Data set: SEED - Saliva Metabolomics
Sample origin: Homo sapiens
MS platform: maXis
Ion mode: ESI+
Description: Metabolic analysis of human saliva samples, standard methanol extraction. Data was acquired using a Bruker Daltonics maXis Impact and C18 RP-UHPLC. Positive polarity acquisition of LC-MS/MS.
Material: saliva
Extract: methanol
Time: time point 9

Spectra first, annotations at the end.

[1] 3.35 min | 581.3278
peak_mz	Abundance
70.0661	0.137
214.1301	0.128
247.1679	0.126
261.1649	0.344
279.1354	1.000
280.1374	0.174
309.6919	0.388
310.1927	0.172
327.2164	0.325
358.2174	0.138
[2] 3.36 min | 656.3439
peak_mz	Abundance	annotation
141.1029	0.688	C7H13N2O+
169.0981	0.868	C8H13N2O2+
202.0841	0.295
226.1196	0.580	C10H16N3O3+
263.1401	0.664	C14H19N2O3+
283.1785	0.370	C13H23N4O3+
323.1743	0.529
394.2104	1.000	C18H28N5O5+
585.3062	0.771	C29H41N6O7+ loss of C3H5NO
656.3422	0.646	precursor
[3] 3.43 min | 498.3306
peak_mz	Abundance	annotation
86.0970	0.171	C5H12N+
120.0812	0.344	C8H10N+
129.1028	0.307	C6H13N2O+
183.1504	0.846	C10H19N2O+
185.1657	0.178	C10H21N2O+
189.1235	0.232	C8H17N2O3+
211.1449	0.476	C11H19N2O2+
240.0984	0.193	C10H14N3O4+
268.0936	0.194	C11H14N3O5+
286.1776	1.000	C13H24N3O4+
[4] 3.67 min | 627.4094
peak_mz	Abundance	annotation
169.1342	0.192	C9H17N2O+
183.1508	0.257	C10H19N2O+
197.1292	0.587	C10H17N2O2+
211.1450	0.570	C11H19N2O2+
279.1348	0.322
310.2133	1.000	C16H28N3O3+
311.2166	0.222
381.2866	0.197
409.2812	0.427
627.4081	0.302	precursor
[5] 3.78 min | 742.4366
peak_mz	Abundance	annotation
183.1498	0.363	C10H19N2O+
211.1449	1.000	C11H19N2O2+
310.2136	0.931	C16H28N3O3+
311.2171	0.181
312.1566	0.470
423.2976	0.197
425.2408	0.528
524.3091	0.476
525.3120	0.151
528.3403	0.432
[6] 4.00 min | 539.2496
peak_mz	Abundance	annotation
70.0656	0.104	C4H8N+
120.0808	0.176	C8H10N+
186.0909	0.041
204.1027	0.048	C12H14NO2+
231.1134	0.102	C13H15N2O2+
249.1236	0.253	C13H17N2O3+
250.1269	0.032
263.1389	1.000	C14H19N2O3+
264.1429	0.158
537.2839	0.031
[7] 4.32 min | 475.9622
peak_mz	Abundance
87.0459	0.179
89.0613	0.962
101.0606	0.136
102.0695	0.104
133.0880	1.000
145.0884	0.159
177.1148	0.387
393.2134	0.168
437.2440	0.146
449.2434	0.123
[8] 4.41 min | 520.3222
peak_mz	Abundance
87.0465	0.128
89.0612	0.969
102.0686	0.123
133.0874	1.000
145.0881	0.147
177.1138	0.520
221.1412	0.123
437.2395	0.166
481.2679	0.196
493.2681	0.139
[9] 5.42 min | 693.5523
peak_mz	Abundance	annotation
102.0682	0.073
133.0868	0.130
168.1066	0.053
177.1125	0.116
184.0732	0.283	C5H15NO4P+
326.3072	0.127	C20H40NO2+
550.5186	1.000	C35H68NO3+
551.5236	0.362
552.5324	0.863
553.5374	0.378
[10] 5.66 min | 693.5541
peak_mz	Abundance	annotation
124.0814	0.070
133.0862	0.086
184.0733	0.425	C5H15NO4P+
308.2956	0.075	C20H38NO+
326.3046	0.141	C20H40NO2+
534.5245	0.066	C35H68NO2+
550.5195	0.828	C35H68NO3+
551.5211	0.325
552.5339	1.000	C35H70NO3+
553.5389	0.501
[11] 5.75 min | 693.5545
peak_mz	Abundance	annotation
133.0865	0.068
184.0738	0.512	C5H15NO4P+
284.2973	0.037
326.3065	0.114	C20H40NO2+
534.5192	0.042
550.5192	0.604	C35H68NO3+
551.5233	0.156
552.5358	1.000	C35H70NO3+
553.5386	0.451
554.5438	0.073
[12] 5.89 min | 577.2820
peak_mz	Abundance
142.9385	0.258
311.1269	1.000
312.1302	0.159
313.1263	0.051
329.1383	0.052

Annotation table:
1 (581.3278): No annotation.
2 (656.3439): C32H46N7O8+; most likely C32H45N7O8 as [M+H]+. No structure assigned. Class: Polypeptides.
Possible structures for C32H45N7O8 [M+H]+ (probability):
CC(N)C(=O)N1CCCC1C(=O)N1CCCC1C(=O)NC(CCC(N)=O)C(=O)N1CCCC1C(=O)NC(Cc1ccccc1)C(=O)O (in silico): 0.22
not listed: 0.78
3 (498.3306): C24H44N5O6+; most likely C24H43N5O6 as [M+H]+. No structure assigned. Class: Polypeptides.
4 (627.4094): C30H55N6O8+; most likely C30H54N6O8 as [M+H]+. No structure assigned.
5 (742.4366): C34H60N7O11+; most likely C34H59N7O11 as [M+H]+. No structure assigned.
6 (539.2496): C28H35N4O7+; most likely C28H34N4O7 as [M+H]+. No structure assigned.
Possible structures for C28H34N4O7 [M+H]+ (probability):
NC(CCC(=O)O)C(=O)NC(Cc1ccccc1)C(=O)N1CCCC1C(=O)NC(Cc1ccccc1)C(=O)O (in silico): 0.19
NC(CCC(=O)NC(Cc1ccccc1)C(=O)N1CCCC1C(=O)NC(Cc1ccccc1)C(=O)O)C(=O)O (in silico): 0.03
not listed: 0.78
7 (475.9622): No annotation.
8 (520.3222): No confident match or formula.
9 (693.5523): Ion formula C37H78N2O7P+; adduct and structure open. Class: Organic phosphoric acids and derivatives.
10 (693.5541): Ion formula C37H78N2O7P+; adduct and structure open. Class: Organic phosphoric acids and derivatives.
11 (693.5545): Ion formula C37H78N2O7P+; adduct and structure open. Class: Organic phosphoric acids and derivatives.
12 (577.2820): No confident match or formula.
